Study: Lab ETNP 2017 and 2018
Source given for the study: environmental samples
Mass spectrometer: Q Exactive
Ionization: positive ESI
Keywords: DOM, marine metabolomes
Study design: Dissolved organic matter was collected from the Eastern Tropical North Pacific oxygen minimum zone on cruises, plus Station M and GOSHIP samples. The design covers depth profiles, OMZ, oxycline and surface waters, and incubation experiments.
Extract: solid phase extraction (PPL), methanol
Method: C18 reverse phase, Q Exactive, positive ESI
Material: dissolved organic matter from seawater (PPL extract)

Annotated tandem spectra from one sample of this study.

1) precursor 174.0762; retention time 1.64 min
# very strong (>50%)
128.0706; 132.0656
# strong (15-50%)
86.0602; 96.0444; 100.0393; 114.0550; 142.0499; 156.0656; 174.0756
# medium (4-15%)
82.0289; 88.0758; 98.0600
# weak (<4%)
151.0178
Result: Likely formula C7H11NO4 ([M+H]+, ion C7H12NO4+). Likely class: Carboxylic acids and derivatives. Confidence 1.00.
Fragment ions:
  174.0756 C7H12NO4+ (precursor)
  156.0656 C7H10NO3+ (loss of H2O)
  142.0499 C6H8NO3+ (loss of CH4O)
  132.0656 C5H10NO3+ (loss of C2H2O)
  128.0706 C6H10NO2+ (loss of CH2O2)
  114.0550 C5H8NO2+ (loss of C2H4O2)
  100.0393 C4H6NO2+ (loss of C3H6O2)
  98.0600 C5H8NO+ (loss of C2H4O3)
  96.0444 C5H6NO+ (loss of C2H6O3)
  88.0758 C4H10NO+ (loss of C3H2O3)
  86.0602 C4H8NO+ (loss of C3H4O3)
  82.0289 C4H4NO+ (loss of C3H8O3)

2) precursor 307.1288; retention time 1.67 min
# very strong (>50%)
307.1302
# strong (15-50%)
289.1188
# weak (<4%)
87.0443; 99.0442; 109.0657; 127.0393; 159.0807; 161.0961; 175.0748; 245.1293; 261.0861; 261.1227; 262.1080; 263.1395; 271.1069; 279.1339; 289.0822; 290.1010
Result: Composition C15H19N2O5+; not identified further. Confidence 0.98.
Fragment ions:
  307.1302 C15H19N2O5+ (precursor)
  289.1188 C15H17N2O4+ (loss of H2O)
  279.1339 C14H19N2O4+ (loss of CO)
  271.1069 C15H15N2O3+ (loss of 2 H2O)
  263.1395 C14H19N2O3+ (loss of CO2)
  262.1080 C14H16NO4+ (loss of CH3NO)
  261.1227 C14H17N2O3+ (loss of CH2O2)
  245.1293 C14H17N2O2+ (loss of CH2O3)
  175.0748 C11H11O2+
  161.0961 C11H13O+
  159.0807 C11H11O+
  127.0393 C6H7O3+
  109.0657 C7H9O+
  99.0442 C5H7O2+
  87.0443 C4H7O2+

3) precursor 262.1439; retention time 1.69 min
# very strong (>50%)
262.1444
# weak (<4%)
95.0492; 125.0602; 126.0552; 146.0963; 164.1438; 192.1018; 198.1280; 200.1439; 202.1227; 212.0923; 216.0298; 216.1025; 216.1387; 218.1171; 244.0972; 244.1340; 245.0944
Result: Best ion formula, uncertain: C15H20NO3+. Confidence 0.83.
Fragment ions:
  262.1444 C15H20NO3+ (precursor)
  244.1340 C15H18NO2+ (loss of H2O)
  218.1171 C13H16NO2+ (loss of C2H4O)
  216.1387 C14H18NO+ (loss of CH2O2)
  216.1025 C13H14NO2+ (loss of C2H6O)
  202.1227 C13H16NO+ (loss of C2H4O2)
  200.1439 C14H18N+ (loss of CH2O3)
  198.1280 C14H16N+ (loss of CH2O2 + H2O)
  192.1018 C11H14NO2+ (loss of C4H6O)
  164.1438 C11H18N+ (loss of C4H2O3)
  146.0963 C10H12N+
  126.0552 C6H8NO2+
  125.0602 C7H9O2+
  95.0492 C6H7O+

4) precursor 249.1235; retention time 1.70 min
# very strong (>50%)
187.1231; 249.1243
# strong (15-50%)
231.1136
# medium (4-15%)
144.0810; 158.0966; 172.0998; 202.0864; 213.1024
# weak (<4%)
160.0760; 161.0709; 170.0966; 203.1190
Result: Composition C13H17N2O3+; not identified further. Confidence 1.00.
Fragment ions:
  249.1243 C13H17N2O3+ (precursor)
  231.1136 C13H15N2O2+ (loss of H2O)
  213.1024 C13H13N2O+ (loss of 2 H2O)
  202.0864 C12H12NO2+ (loss of CH5NO)
  187.1231 C12H15N2+ (loss of CH2O3)
  172.0998 C11H12N2+•
  170.0966 C12H12N+ (loss of CH5NO3)
  161.0709 C9H9N2O+ (loss of C4H8O2)
  160.0760 C10H10NO+ (loss of C3H7NO2)
  158.0966 C11H12N+ (loss of C2H5NO3)
  144.0810 C10H10N+

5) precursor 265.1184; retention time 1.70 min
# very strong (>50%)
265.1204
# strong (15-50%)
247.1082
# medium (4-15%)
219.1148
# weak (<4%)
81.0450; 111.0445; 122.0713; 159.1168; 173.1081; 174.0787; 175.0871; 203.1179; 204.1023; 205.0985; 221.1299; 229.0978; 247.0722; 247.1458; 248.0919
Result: No confident match or formula.

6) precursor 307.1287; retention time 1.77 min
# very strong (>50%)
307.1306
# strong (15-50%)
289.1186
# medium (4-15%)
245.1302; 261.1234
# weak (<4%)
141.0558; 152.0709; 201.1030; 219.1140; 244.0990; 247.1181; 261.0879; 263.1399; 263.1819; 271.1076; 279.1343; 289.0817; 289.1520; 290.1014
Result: Composition C15H19N2O5+; not identified further. Confidence 1.00.
Fragment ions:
  307.1306 C15H19N2O5+ (precursor)
  289.1186 C15H17N2O4+ (loss of H2O)
  279.1343 C14H19N2O4+ (loss of CO)
  271.1076 C15H15N2O3+ (loss of 2 H2O)
  263.1399 C14H19N2O3+ (loss of CO2)
  261.1234 C14H17N2O3+ (loss of CH2O2)
  261.0879 C13H13N2O4+ (loss of C2H6O)
  219.1140 C12H15N2O2+ (loss of C3H4O3)
  201.1030 C12H13N2O+
  152.0709 C8H10NO2+

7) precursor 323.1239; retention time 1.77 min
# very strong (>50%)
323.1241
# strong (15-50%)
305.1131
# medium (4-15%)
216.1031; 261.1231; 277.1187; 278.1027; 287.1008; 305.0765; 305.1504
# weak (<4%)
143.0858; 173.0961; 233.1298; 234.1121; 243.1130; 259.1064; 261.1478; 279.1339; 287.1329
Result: Composition C15H19N2O6+; not identified further. Confidence 0.99.
Fragment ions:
  323.1241 C15H19N2O6+ (precursor)
  305.1131 C15H17N2O5+ (loss of H2O)
  279.1339 C14H19N2O4+ (loss of CO2)
  278.1027 C14H16NO5+ (loss of CH3NO)
  277.1187 C14H17N2O4+ (loss of CH2O2)
  261.1231 C14H17N2O3+ (loss of CH2O3)
  243.1130 C14H15N2O2+ (loss of CH4O4)
  234.1121 C13H16NO3+ (loss of C2H3NO3)
  173.0961 C12H13O+
  143.0858 C11H11+

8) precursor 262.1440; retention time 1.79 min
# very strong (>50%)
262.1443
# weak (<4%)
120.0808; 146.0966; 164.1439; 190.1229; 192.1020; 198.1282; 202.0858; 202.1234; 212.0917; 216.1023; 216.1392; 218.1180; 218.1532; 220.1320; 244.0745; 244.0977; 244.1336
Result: Composition C15H20NO3+; not identified further. Confidence 0.98.
Fragment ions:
  262.1443 C15H20NO3+ (precursor)
  244.1336 C15H18NO2+ (loss of H2O)
  218.1532 C14H20NO+ (loss of CO2)
  218.1180 C13H16NO2+ (loss of C2H4O)
  216.1392 C14H18NO+ (loss of CH2O2)
  216.1023 C13H14NO2+ (loss of C2H6O)
  202.1234 C13H16NO+ (loss of C2H4O2)
  202.0858 C12H12NO2+ (loss of C3H8O)
  198.1282 C14H16N+ (loss of CH2O2 + H2O)
  192.1020 C11H14NO2+ (loss of C4H6O)
  190.1229 C12H16NO+ (loss of C3H4O2)
  164.1439 C11H18N+ (loss of C4H2O3)
  146.0966 C10H12N+
  120.0808 C8H10N+
Possible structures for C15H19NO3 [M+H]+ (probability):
  O=C1C=C2C(CCN3C(=O)CC4CCCCC243)CO1, p=0.48
  CC1=C2CC34OC3(C)CC3NC34C(C)CC2OC1=O, p=0.06
  O=C1C=C2CCN3C(=O)CC4CCCCC43C2CO1, p=0.04
  something else, p=0.42

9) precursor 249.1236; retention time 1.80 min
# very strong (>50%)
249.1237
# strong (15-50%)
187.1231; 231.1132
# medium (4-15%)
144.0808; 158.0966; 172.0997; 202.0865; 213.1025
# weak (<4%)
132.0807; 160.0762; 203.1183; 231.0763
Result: Likely formula C13H16N2O3 ([M+H]+, ion C13H17N2O3+). Confidence 0.90.
Fragment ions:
  249.1237 C13H17N2O3+ (precursor)
  231.1132 C13H15N2O2+ (loss of H2O)
  213.1025 C13H13N2O+ (loss of 2 H2O)
  202.0865 C12H12NO2+ (loss of CH5NO)
  187.1231 C12H15N2+ (loss of CH2O3)
  172.0997 C11H12N2+•
  160.0762 C10H10NO+ (loss of C3H7NO2)
  158.0966 C11H12N+ (loss of C2H5NO3)
  144.0808 C10H10N+

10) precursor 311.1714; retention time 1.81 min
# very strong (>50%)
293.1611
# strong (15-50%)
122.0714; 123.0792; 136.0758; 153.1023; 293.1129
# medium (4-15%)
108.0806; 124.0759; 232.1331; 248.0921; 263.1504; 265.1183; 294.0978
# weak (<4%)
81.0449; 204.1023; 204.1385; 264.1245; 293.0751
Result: No confident match or formula.

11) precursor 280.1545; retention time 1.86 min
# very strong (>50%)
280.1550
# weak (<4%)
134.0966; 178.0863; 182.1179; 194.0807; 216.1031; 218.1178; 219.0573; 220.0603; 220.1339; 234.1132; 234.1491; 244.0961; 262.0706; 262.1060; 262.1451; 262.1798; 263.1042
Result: Composition C15H22NO4+; not identified further. Confidence 0.98.
Fragment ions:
  280.1550 C15H22NO4+ (precursor)
  234.1491 C14H20NO2+ (loss of CH2O2)
  234.1132 C13H16NO3+ (loss of C2H6O)
  220.1339 C13H18NO2+ (loss of C2H4O2)
  218.1178 C13H16NO2+ (loss of C2H6O2)
  194.0807 C10H12NO3+ (loss of C5H10O)
  182.1179 C10H16NO2+ (loss of C5H6O2)
  178.0863 C10H12NO2+
  134.0966 C9H12N+

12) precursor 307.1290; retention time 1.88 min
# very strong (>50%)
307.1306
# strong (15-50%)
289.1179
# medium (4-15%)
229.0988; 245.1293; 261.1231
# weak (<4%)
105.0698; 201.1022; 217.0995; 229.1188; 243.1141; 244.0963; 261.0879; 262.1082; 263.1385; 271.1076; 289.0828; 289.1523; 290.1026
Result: Composition C15H19N2O5+; not identified further. Confidence 1.00.
Fragment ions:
  307.1306 C15H19N2O5+ (precursor)
  290.1026 C15H16NO5+ (loss of NH3)
  289.1179 C15H17N2O4+ (loss of H2O)
  271.1076 C15H15N2O3+ (loss of 2 H2O)
  263.1385 C14H19N2O3+ (loss of CO2)
  262.1082 C14H16NO4+ (loss of CH3NO)
  261.1231 C14H17N2O3+ (loss of CH2O2)
  261.0879 C13H13N2O4+ (loss of C2H6O)
  245.1293 C14H17N2O2+ (loss of CH2O3)
  244.0963 C14H14NO3+ (loss of CH5NO2)
  201.1022 C12H13N2O+
  105.0698 C8H9+

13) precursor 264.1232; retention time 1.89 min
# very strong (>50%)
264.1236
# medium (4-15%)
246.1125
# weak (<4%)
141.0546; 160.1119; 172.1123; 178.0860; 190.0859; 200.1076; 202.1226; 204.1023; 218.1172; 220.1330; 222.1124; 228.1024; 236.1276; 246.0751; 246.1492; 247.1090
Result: Composition C14H18NO4+; not identified further. Confidence 1.00.
Fragment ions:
  264.1236 C14H18NO4+ (precursor)
  246.1125 C14H16NO3+ (loss of H2O)
  236.1276 C13H18NO3+ (loss of CO)
  228.1024 C14H14NO2+ (loss of 2 H2O)
  222.1124 C12H16NO3+ (loss of C2H2O)
  220.1330 C13H18NO2+ (loss of CO2)
  218.1172 C13H16NO2+ (loss of CH2O2)
  204.1023 C12H14NO2+ (loss of C2H4O2)
  202.1226 C13H16NO+ (loss of CH2O3)
  200.1076 C13H14NO+ (loss of CH2O2 + H2O)
  190.0859 C11H12NO2+ (loss of C3H6O2)
  178.0860 C10H12NO2+ (loss of C4H6O2)
  172.1123 C12H14N+ (loss of C2H4O4)
  160.1119 C11H14N+
  141.0546 C7H9O3+

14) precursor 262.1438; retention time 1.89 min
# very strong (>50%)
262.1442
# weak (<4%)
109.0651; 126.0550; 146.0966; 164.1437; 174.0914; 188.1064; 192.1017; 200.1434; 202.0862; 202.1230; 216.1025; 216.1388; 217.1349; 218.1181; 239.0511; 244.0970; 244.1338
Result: Composition C15H20NO3+; not identified further. Confidence 1.00.
Fragment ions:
  262.1442 C15H20NO3+ (precursor)
  244.1338 C15H18NO2+ (loss of H2O)
  218.1181 C13H16NO2+ (loss of C2H4O)
  216.1388 C14H18NO+ (loss of CH2O2)
  216.1025 C13H14NO2+ (loss of C2H6O)
  202.1230 C13H16NO+ (loss of C2H4O2)
  202.0862 C12H12NO2+ (loss of C3H8O)
  200.1434 C14H18N+ (loss of CH2O3)
  192.1017 C11H14NO2+ (loss of C4H6O)
  188.1064 C12H14NO+ (loss of C3H6O2)
  174.0914 C11H12NO+ (loss of C4H8O2)
  164.1437 C11H18N+ (loss of C4H2O3)
  146.0966 C10H12N+
  126.0550 C6H8NO2+
  109.0651 C7H9O+

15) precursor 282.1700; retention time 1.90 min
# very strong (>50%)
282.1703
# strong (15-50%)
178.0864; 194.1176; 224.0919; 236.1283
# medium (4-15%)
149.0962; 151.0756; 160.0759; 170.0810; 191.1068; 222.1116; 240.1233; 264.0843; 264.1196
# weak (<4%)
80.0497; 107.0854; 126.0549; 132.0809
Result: Composition C15H24NO4+; not identified further. Confidence 1.00.
Fragment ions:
  282.1703 C15H24NO4+ (precursor)
  240.1233 C12H18NO4+ (loss of C3H6)
  236.1283 C13H18NO3+ (loss of C2H6O)
  224.0919 C11H14NO4+ (loss of C4H10)
  194.1176 C11H16NO2+ (loss of C4H8O2)
  191.1068 C12H15O2+ (loss of C3H9NO2)
  178.0864 C10H12NO2+
  170.0810 C8H12NO3+
  151.0756 C9H11O2+
  149.0962 C10H13O+
  132.0809 C9H10N+
  126.0549 C6H8NO2+
  107.0854 C8H11+
  80.0497 C5H6N+

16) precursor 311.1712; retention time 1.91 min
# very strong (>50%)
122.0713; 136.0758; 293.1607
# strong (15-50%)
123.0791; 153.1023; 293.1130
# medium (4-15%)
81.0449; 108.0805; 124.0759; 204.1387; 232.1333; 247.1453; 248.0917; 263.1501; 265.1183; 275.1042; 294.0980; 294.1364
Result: Unassigned.

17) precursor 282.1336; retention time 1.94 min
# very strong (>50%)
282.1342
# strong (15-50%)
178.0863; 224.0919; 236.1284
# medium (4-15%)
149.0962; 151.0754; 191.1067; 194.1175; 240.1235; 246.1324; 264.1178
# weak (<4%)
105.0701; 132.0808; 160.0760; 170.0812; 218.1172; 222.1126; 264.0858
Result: Likely formula C14H19NO5 ([M+H]+, ion C14H20NO5+). Likely class: Carboxylic acids and derivatives. Confidence 0.95.
Fragment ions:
  282.1342 C14H20NO5+ (precursor)
  240.1235 C12H18NO4+ (loss of C2H2O)
  236.1284 C13H18NO3+ (loss of CH2O2)
  224.0919 C11H14NO4+ (loss of C3H6O)
  222.1126 C12H16NO3+ (loss of C2H4O2)
  218.1172 C13H16NO2+ (loss of CH2O2 + H2O)
  194.1175 C11H16NO2+ (loss of C3H4O3)
  191.1067 C12H15O2+ (loss of C2H5NO3)
  178.0863 C10H12NO2+
  170.0812 C8H12NO3+
  160.0760 C10H10NO+
  151.0754 C9H11O2+
  149.0962 C10H13O+
  132.0808 C9H10N+
  105.0701 C8H9+
Possible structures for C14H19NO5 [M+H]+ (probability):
  CC(=O)C=CC=C(C)C1CNC(C(=O)O)C1CC(=O)O (in silico), p=0.22
  something else, p=0.78

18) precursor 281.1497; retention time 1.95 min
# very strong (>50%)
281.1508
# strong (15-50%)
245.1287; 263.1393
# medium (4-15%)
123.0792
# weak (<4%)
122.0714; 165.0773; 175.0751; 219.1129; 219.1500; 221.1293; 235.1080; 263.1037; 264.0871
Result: Composition C14H21N2O4+; not identified further. Confidence 1.00.
Fragment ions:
  281.1508 C14H21N2O4+ (precursor)
  263.1393 C14H19N2O3+ (loss of H2O)
  245.1287 C14H17N2O2+ (loss of 2 H2O)
  235.1080 C12H15N2O3+ (loss of C2H6O)
  219.1500 C13H19N2O+ (loss of CH2O3)

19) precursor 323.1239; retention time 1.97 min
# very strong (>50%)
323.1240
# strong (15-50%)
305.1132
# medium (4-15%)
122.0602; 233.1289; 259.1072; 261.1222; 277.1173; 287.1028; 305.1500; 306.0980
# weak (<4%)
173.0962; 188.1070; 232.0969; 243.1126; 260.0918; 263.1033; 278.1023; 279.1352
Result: Composition C15H19N2O6+; not identified further. Confidence 0.99.
Fragment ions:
  323.1240 C15H19N2O6+ (precursor)
  306.0980 C15H16NO6+ (loss of NH3)
  305.1132 C15H17N2O5+ (loss of H2O)
  287.1028 C15H15N2O4+ (loss of 2 H2O)
  278.1023 C14H16NO5+ (loss of CH3NO)
  263.1033 C13H15N2O4+ (loss of C2H4O2)
  260.0918 C14H14NO4+ (loss of CH5NO2)
  259.1072 C14H15N2O3+ (loss of CH2O2 + H2O)
  243.1126 C14H15N2O2+ (loss of CH4O4)
  233.1289 C13H17N2O2+ (loss of C2H2O4)
  232.0969 C13H14NO3+ (loss of C2H5NO3)
  188.1070 C12H14NO+
  173.0962 C12H13O+
  122.0602 C7H8NO+

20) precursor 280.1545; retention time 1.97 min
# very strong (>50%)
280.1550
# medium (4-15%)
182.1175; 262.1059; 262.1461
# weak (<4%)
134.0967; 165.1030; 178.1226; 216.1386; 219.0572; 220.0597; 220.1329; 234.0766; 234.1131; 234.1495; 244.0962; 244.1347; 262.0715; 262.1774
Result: Composition C15H22NO4+; not identified further. Confidence 0.98.
Fragment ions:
  280.1550 C15H22NO4+ (precursor)
  234.1495 C14H20NO2+ (loss of CH2O2)
  234.1131 C13H16NO3+ (loss of C2H6O)
  220.1329 C13H18NO2+ (loss of C2H4O2)
  216.1386 C14H18NO+ (loss of CH2O2 + H2O)
  182.1175 C10H16NO2+ (loss of C5H6O2)
  178.1226 C11H16NO+
  134.0967 C9H12N+

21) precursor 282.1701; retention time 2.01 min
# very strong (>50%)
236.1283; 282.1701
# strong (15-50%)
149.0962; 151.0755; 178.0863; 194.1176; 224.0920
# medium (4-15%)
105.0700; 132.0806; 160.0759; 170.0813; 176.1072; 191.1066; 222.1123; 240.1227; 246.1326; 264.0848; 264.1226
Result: Composition C15H24NO4+; not identified further. Confidence 1.00.
Fragment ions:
  282.1701 C15H24NO4+ (precursor)
  240.1227 C12H18NO4+ (loss of C3H6)
  236.1283 C13H18NO3+ (loss of C2H6O)
  224.0920 C11H14NO4+ (loss of C4H10)
  222.1123 C12H16NO3+ (loss of C3H8O)
  194.1176 C11H16NO2+ (loss of C4H8O2)
  191.1066 C12H15O2+ (loss of C3H9NO2)
  178.0863 C10H12NO2+
  176.1072 C11H14NO+
  170.0813 C8H12NO3+
  151.0755 C9H11O2+
  149.0962 C10H13O+
  132.0806 C9H10N+
  105.0700 C8H9+

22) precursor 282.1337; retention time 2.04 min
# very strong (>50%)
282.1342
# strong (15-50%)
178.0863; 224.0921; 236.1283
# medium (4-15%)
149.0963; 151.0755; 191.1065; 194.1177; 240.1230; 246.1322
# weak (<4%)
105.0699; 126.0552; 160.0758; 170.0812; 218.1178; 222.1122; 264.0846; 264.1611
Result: Likely formula C14H19NO5 ([M+H]+, ion C14H20NO5+). Likely class: Carboxylic acids and derivatives. Confidence 0.94.
Fragment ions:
  282.1342 C14H20NO5+ (precursor)
  240.1230 C12H18NO4+ (loss of C2H2O)
  236.1283 C13H18NO3+ (loss of CH2O2)
  224.0921 C11H14NO4+ (loss of C3H6O)
  222.1122 C12H16NO3+ (loss of C2H4O2)
  218.1178 C13H16NO2+ (loss of CH2O2 + H2O)
  194.1177 C11H16NO2+ (loss of C3H4O3)
  191.1065 C12H15O2+ (loss of C2H5NO3)
  178.0863 C10H12NO2+
  170.0812 C8H12NO3+
  160.0758 C10H10NO+
  151.0755 C9H11O2+
  149.0963 C10H13O+
  126.0552 C6H8NO2+
  105.0699 C8H9+
Possible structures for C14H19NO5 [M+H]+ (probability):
  CC(=O)C=CC=C(C)C1CNC(C(=O)O)C1CC(=O)O (in silico), p=0.22
  something else, p=0.78

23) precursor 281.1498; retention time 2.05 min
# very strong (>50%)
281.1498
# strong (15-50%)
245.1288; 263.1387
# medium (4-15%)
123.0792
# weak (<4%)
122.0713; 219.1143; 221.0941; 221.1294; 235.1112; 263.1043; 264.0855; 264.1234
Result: Composition C14H21N2O4+; not identified further. Confidence 1.00.
Fragment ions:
  281.1498 C14H21N2O4+ (precursor)
  264.1234 C14H18NO4+ (loss of NH3)
  263.1387 C14H19N2O3+ (loss of H2O)
  245.1288 C14H17N2O2+ (loss of 2 H2O)

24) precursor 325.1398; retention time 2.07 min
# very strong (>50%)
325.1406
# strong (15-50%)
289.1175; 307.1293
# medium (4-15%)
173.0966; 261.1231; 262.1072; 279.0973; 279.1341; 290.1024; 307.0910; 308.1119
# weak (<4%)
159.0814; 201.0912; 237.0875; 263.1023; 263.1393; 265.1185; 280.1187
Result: Composition C15H21N2O6+; not identified further. Confidence 0.99.
Fragment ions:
  325.1406 C15H21N2O6+ (precursor)
  307.1293 C15H19N2O5+ (loss of H2O)
  290.1024 C15H16NO5+ (loss of H2O + NH3)
  289.1175 C15H17N2O4+ (loss of 2 H2O)
  280.1187 C14H18NO5+ (loss of CH3NO)
  279.1341 C14H19N2O4+ (loss of CH2O2)
  279.0973 C13H15N2O5+ (loss of C2H6O)
  265.1185 C13H17N2O4+ (loss of C2H4O2)
  263.1393 C14H19N2O3+ (loss of CH2O3)
  263.1023 C13H15N2O4+ (loss of C2H6O2)
  262.1072 C14H16NO4+ (loss of CH5NO2)
  261.1231 C14H17N2O3+ (loss of CH2O2 + H2O)
  237.0875 C11H13N2O4+ (loss of C4H8O2)
  201.0912 C13H13O2+
  173.0966 C12H13O+
  159.0814 C11H11O+

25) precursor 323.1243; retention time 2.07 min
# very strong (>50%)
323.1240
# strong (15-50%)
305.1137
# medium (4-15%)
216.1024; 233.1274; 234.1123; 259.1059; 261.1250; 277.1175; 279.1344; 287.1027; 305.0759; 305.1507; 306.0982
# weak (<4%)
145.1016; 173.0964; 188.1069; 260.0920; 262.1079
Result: Composition C15H19N2O6+; not identified further. Confidence 0.99.
Fragment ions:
  323.1240 C15H19N2O6+ (precursor)
  306.0982 C15H16NO6+ (loss of NH3)
  305.1137 C15H17N2O5+ (loss of H2O)
  287.1027 C15H15N2O4+ (loss of 2 H2O)
  279.1344 C14H19N2O4+ (loss of CO2)
  262.1079 C14H16NO4+ (loss of CH3NO2)
  260.0920 C14H14NO4+ (loss of CH5NO2)
  259.1059 C11H17NO6+•
  234.1123 C13H16NO3+ (loss of C2H3NO3)
  216.1024 C13H14NO2+
  188.1069 C12H14NO+
  173.0964 C12H13O+
  145.1016 C11H13+

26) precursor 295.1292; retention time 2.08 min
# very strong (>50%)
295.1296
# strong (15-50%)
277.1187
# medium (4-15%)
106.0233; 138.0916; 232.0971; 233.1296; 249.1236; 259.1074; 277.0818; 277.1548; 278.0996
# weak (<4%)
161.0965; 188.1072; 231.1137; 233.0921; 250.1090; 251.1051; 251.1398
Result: Composition C14H19N2O5+; not identified further. Confidence 1.00.
Fragment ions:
  295.1296 C14H19N2O5+ (precursor)
  277.1187 C14H17N2O4+ (loss of H2O)
  259.1074 C14H15N2O3+ (loss of 2 H2O)
  251.1398 C13H19N2O3+ (loss of CO2)
  249.1236 C13H17N2O3+ (loss of CH2O2)
  233.0921 C12H13N2O3+ (loss of C2H6O2)
  232.0971 C13H14NO3+ (loss of CH5NO2)
  231.1137 C13H15N2O2+ (loss of CH2O2 + H2O)
  188.1072 C12H14NO+
  161.0965 C11H13O+
  138.0916 C8H12NO+

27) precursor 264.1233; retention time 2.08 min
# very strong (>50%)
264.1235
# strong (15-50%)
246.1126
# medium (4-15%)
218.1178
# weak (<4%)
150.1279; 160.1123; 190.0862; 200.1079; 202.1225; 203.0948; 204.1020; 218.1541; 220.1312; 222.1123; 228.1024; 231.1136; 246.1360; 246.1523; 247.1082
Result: Composition C14H18NO4+; not identified further. Confidence 1.00.
Fragment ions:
  264.1235 C14H18NO4+ (precursor)
  246.1126 C14H16NO3+ (loss of H2O)
  228.1024 C14H14NO2+ (loss of 2 H2O)
  222.1123 C12H16NO3+ (loss of C2H2O)
  218.1178 C13H16NO2+ (loss of CH2O2)
  204.1020 C12H14NO2+ (loss of C2H4O2)
  202.1225 C13H16NO+ (loss of CH2O3)
  200.1079 C13H14NO+ (loss of CH2O2 + H2O)
  190.0862 C11H12NO2+ (loss of C3H6O2)
  160.1123 C11H14N+
  150.1279 C10H16N+

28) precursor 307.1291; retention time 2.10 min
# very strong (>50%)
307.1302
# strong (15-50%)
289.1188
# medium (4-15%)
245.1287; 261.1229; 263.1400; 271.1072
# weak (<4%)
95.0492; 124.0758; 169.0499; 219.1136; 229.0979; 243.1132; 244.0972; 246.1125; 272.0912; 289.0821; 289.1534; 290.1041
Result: Composition C15H19N2O5+; not identified further. Confidence 1.00.
Fragment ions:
  307.1302 C15H19N2O5+ (precursor)
  289.1188 C15H17N2O4+ (loss of H2O)
  272.0912 C15H14NO4+ (loss of H2O + NH3)
  271.1072 C15H15N2O3+ (loss of 2 H2O)
  263.1400 C14H19N2O3+ (loss of CO2)
  261.1229 C14H17N2O3+ (loss of CH2O2)
  246.1125 C14H16NO3+ (loss of CH3NO2)
  245.1287 C14H17N2O2+ (loss of CH2O3)
  244.0972 C14H14NO3+ (loss of CH5NO2)
  243.1132 C14H15N2O2+ (loss of CH2O2 + H2O)
  229.0979 C13H13N2O2+ (loss of C2H6O3)
  219.1136 C12H15N2O2+ (loss of C3H4O3)
  169.0499 C8H9O4+
  124.0758 C7H10NO+
  95.0492 C6H7O+

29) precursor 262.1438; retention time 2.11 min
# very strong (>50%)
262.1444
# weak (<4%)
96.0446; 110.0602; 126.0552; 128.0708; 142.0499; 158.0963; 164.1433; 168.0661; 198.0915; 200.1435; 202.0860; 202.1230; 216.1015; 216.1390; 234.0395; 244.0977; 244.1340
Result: Composition C15H20NO3+; not identified further. Confidence 0.99.
Fragment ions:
  262.1444 C15H20NO3+ (precursor)
  244.1340 C15H18NO2+ (loss of H2O)
  216.1390 C14H18NO+ (loss of CH2O2)
  216.1015 C13H14NO2+ (loss of C2H6O)
  202.1230 C13H16NO+ (loss of C2H4O2)
  202.0860 C12H12NO2+ (loss of C3H8O)
  200.1435 C14H18N+ (loss of CH2O3)
  198.0915 C13H12NO+ (loss of C2H8O2)
  168.0661 C8H10NO3+ (loss of C7H10)
  164.1433 C11H18N+ (loss of C4H2O3)
  158.0963 C11H12N+
  142.0499 C6H8NO3+
  128.0708 C6H10NO2+
  126.0552 C6H8NO2+
  110.0602 C6H8NO+
  96.0446 C5H6NO+
